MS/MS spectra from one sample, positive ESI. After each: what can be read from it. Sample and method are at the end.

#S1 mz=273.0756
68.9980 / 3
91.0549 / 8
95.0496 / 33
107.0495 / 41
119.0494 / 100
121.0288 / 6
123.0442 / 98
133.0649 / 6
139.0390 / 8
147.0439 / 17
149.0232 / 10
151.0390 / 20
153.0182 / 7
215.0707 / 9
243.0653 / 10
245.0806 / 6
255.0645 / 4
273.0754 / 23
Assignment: Assigned ions: 123.0442 C7H7O2+, 119.0494 C8H7O+, 107.0495 C7H7O+. C15H13O5+; most likely C15H12O5 as [M+H]+. No structure assigned. Confidence 0.79. Energy setting: 27.5.
Chance of each structure for C15H12O5 [M+H]+: BIDD:ER0071, O=C1c2c(O)cc(O)cc2OCC1c1ccc(O)cc1, p=36%; not listed, p=64%

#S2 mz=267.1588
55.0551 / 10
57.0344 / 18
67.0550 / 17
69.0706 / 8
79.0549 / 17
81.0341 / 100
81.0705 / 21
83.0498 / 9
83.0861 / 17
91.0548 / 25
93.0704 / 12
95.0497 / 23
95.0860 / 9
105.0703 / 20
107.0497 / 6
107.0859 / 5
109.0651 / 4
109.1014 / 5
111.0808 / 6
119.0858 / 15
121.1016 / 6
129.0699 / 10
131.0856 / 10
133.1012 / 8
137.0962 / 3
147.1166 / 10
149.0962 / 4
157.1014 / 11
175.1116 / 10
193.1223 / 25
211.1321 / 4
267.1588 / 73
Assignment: Main product ions: 193.1223 C12H17O2+, 105.0703 C8H9+, 95.0497 C6H7O+, 91.0548 C7H7+, 81.0705 C6H9+, 81.0341 C5H5O+. C15H23O4+; most likely C15H22O4 as [M+H]+. No structure assigned. Confidence 0.75. Energy setting: 27.5.
Chance of each structure for C15H22O4 [M+H]+: O=C(CCCCCCCc1ccco1)OCC1CO1 (in silico), p=14%; not listed, p=86%

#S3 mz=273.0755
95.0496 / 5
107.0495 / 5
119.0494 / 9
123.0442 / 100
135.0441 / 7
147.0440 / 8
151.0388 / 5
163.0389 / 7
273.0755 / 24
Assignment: Fragment formulas: 135.0441 C8H7O2+, 123.0442 C7H7O2+. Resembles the [M+H]+ spectrum of 7,8,2'-Trihydroxyflavone (O=c1cc(-c2ccccc2O)oc2c(O)c(O)ccc12, m/z 271.0601); the precursor differs by +H2. 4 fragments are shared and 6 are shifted. Likely C15H12O5, observed as [M+H]+. The link is tentative. Energy setting: 27.5.

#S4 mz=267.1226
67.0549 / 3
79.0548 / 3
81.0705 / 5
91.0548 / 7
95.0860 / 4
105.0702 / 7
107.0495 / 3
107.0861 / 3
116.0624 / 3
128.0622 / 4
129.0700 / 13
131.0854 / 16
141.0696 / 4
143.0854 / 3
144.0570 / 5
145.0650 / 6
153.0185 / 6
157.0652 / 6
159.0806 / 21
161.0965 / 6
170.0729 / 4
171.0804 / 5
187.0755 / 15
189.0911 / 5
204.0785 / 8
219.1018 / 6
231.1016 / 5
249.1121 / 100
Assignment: Peaks explained: 249.1121 C14H17O4+, 187.0755 C12H11O2+, 159.0806 C11H11O+, 131.0854 C10H11+, 129.0700 C10H9+, 91.0548 C7H7+. C14H19O5+; most likely C14H18O5 as [M+H]+. No structure assigned. Confidence 0.90. Energy setting: 27.5.

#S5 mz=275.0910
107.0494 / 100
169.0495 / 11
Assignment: Fragment formulas: 169.0495 C8H9O4+, 107.0494 C7H7O+. phloretin, C15H14O5, [M+H]+, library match (level 2). SMILES O=C(CCc1ccc(O)cc1)c1c(O)cc(O)cc1O. Belongs to Linear 1,3-diarylpropanoids. Energy setting: 27.5.

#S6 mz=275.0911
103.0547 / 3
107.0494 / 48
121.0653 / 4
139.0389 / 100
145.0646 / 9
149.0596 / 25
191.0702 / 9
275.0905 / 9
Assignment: Assigned ions: 149.0596 C9H9O2+, 145.0646 C10H9O+, 139.0389 C7H7O3+, 107.0494 C7H7O+. Afzelechin, C15H14O5, [M+H]+, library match (level 2). SMILES Oc1ccc(C2Oc3cc(O)cc(O)c3CC2O)cc1. Class: Phenylpropanoids and polyketides > Flavonoids. Energy setting: 27.5.

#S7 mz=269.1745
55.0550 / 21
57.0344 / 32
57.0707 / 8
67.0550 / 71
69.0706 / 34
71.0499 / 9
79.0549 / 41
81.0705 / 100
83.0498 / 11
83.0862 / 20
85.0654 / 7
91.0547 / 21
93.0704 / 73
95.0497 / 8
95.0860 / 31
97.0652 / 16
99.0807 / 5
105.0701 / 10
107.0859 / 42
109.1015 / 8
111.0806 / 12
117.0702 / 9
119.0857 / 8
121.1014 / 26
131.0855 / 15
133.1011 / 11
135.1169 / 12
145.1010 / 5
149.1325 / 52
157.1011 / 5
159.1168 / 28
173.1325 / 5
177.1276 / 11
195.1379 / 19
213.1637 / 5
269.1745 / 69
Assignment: Ion formula C15H25O4+; adduct and structure open. Confidence 1.00. Energy setting: 27.5.

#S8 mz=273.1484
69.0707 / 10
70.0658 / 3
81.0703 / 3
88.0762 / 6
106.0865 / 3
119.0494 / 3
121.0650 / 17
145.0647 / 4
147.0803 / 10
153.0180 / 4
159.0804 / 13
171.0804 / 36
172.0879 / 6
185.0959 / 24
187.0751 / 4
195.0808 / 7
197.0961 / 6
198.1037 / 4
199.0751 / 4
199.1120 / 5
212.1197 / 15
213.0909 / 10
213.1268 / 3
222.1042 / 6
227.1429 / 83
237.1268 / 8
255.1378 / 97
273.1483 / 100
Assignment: Peaks explained: 255.1378 C17H19O2+, 227.1429 C16H19O+, 171.0804 C12H11O+. Ion formula C17H21O3+; adduct and structure open. Confidence 1.00. Energy setting: 27.5.

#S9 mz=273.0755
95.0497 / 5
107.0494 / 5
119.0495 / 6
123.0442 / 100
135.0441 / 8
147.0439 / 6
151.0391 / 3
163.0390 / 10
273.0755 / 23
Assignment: Peaks explained: 163.0390 C9H7O3+, 123.0442 C7H7O2+. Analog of Melilitocarpan B (COc1ccc2c(c1O)OCC1c3ccc(O)cc3OC21); mass difference -14.0157, -CH2. (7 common, 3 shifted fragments) So [M+H]+ of C15H12O5. The link is tentative. Energy setting: 27.5.

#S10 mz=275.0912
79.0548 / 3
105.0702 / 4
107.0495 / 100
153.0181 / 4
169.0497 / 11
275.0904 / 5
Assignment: Marker ions: 107.0495 hydroxybenzyl. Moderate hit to phloretin, O=C(CCc1ccc(O)cc1)c1c(O)cc(O)cc1O; C15H14O5 as [M+H]+. The formula is firmer than the structure. (Phenylpropanoids and polyketides > Linear 1,3-diarylpropanoids). Energy setting: 27.5.

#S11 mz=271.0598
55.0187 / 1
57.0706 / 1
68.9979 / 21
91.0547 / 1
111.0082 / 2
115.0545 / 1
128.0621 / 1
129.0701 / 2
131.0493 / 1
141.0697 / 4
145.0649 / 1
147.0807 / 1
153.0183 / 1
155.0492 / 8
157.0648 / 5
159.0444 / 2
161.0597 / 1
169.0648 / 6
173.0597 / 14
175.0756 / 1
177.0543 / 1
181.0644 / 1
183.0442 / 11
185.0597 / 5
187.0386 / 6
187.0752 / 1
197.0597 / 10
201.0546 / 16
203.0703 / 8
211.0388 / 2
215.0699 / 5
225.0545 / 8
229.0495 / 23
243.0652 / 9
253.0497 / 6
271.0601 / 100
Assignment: Fragments: 229.0495 C13H9O4+, 68.9979 C3HO2+. Ion formula C15H11O5+; adduct and structure open. Confidence 1.00. Energy setting: 27.5.

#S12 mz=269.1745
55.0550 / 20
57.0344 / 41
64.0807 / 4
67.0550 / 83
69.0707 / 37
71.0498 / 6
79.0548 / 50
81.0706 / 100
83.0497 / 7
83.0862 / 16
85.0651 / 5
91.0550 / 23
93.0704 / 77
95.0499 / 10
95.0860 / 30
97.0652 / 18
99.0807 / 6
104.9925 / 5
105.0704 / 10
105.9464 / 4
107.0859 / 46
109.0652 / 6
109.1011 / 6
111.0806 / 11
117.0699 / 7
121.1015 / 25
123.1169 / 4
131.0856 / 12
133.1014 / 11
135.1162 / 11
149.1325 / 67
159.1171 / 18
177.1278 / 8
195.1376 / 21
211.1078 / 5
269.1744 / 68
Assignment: Peaks explained: 93.0704 C7H9+, 81.0706 C6H9+, 67.0550 C5H7+. Ion formula C15H25O4+; adduct and structure open. Confidence 1.00. Energy setting: 27.5.

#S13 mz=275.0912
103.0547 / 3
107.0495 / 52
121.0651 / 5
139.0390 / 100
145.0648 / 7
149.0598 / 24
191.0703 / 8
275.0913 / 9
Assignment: Characteristic ions: 107.0495 hydroxybenzyl. Neutral formula C15H14O5 ([M+H]+); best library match Afzelechin, SMILES Oc1cc(O)cc2c1CC(O)C(c1ccc(O)cc1)O2. Class: Flavonoids. Energy setting: 27.5.

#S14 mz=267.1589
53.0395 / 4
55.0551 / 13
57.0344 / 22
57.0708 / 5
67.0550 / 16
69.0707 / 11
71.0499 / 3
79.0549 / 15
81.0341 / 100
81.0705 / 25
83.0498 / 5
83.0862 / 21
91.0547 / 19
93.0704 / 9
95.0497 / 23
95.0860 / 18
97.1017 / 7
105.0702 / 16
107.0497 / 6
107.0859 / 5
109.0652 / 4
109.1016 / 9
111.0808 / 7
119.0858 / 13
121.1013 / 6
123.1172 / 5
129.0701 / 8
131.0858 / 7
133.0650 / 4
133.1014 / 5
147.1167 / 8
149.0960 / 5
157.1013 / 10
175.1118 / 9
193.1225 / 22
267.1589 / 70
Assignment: Main product ions: 81.0705 C6H9+, 81.0341 C5H5O+. C15H23O4+; most likely C15H22O4 as [M+H]+. No structure assigned. Confidence 0.75. Energy setting: 27.5.
Chance of each structure for C15H22O4 [M+H]+: O=C(CCCCCCCc1ccco1)OCC1CO1 (in silico), p=14%; not listed, p=86%

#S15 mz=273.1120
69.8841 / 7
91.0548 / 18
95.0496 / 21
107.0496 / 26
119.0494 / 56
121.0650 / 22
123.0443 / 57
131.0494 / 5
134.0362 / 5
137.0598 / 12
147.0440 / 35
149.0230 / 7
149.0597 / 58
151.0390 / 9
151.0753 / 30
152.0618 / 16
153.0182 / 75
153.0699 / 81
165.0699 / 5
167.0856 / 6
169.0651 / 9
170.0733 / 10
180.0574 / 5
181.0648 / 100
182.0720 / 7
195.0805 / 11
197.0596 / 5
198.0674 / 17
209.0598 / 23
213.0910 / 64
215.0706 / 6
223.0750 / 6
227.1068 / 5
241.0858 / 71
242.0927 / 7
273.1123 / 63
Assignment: Peaks explained: 241.0858 C15H13O3+, 213.0910 C14H13O2+, 181.0648 C13H9O+, 153.0699 C12H9+, 153.0182 C7H5O4+, 149.0597 C9H9O2+. Ion formula C16H17O4+; adduct and structure open. Likely class: Stilbenes. Confidence 1.00. Energy setting: 27.5.

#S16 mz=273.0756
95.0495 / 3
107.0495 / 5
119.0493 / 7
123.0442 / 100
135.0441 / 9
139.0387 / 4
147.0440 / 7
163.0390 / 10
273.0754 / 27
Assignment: Peaks explained: 163.0390 C9H7O3+, 147.0440 C9H7O2+, 139.0387 C7H7O3+, 135.0441 C8H7O2+, 123.0442 C7H7O2+, 95.0495 C6H7O+. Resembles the [M+H]+ spectrum of Melilitocarpan B (COc1ccc2c(c1O)OCC1c3ccc(O)cc3OC21, m/z 287.0914); the precursor differs by -CH2. (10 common, 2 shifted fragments) That gives C15H12O5 ([M+H]+). Treat the relationship as a lead only. Energy setting: 27.5.

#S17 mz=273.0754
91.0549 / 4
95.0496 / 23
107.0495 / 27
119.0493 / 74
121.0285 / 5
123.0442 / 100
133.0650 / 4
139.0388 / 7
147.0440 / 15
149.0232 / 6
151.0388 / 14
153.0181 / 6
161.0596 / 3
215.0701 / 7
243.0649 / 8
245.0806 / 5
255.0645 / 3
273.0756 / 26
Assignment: C15H13O5+; most likely C15H12O5 as [M+H]+. No structure assigned. Confidence 0.79. Energy setting: 27.5.
Chance of each structure for C15H12O5 [M+H]+: BIDD:ER0071, O=C1c2c(O)cc(O)cc2OCC1c1ccc(O)cc1, p=36%; not listed, p=64%

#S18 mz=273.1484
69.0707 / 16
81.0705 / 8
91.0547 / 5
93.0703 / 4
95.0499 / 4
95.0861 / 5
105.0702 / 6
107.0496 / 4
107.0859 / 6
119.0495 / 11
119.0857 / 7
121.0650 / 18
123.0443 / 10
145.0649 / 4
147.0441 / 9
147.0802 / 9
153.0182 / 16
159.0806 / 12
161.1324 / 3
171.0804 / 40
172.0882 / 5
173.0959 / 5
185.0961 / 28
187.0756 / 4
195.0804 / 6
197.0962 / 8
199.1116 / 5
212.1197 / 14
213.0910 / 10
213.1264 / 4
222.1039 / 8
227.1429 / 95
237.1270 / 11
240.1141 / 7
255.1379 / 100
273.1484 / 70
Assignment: Assigned ions: 255.1379 C17H19O2+, 227.1429 C16H19O+, 185.0961 C13H13O+, 171.0804 C12H11O+, 121.0650 C8H9O+, 69.0707 C5H9+. C17H21O3+; most likely C17H20O3 as [M+H]+. No structure assigned. Confidence 0.89. Energy setting: 27.5.
Chance of each structure for C17H20O3 [M+H]+: Cc1cc2c(cc1O)C1=CC(=O)C(O)C(C)(C)C1CC2, p=35%; COc1ccc2c(c1)C=C1C(C)(C(=O)O)CCCC12C, p=6%; COc1ccc2c(c1)CCC1(O)C(C)=C(C)C(=O)C21C, p=4%; not listed, p=55%

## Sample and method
Organism listed for the study: Vernicia fordii
MS platform: Q Exactive
Title: Reference metabolome of Vernicia fordii, several tissues, redundant spectra removed
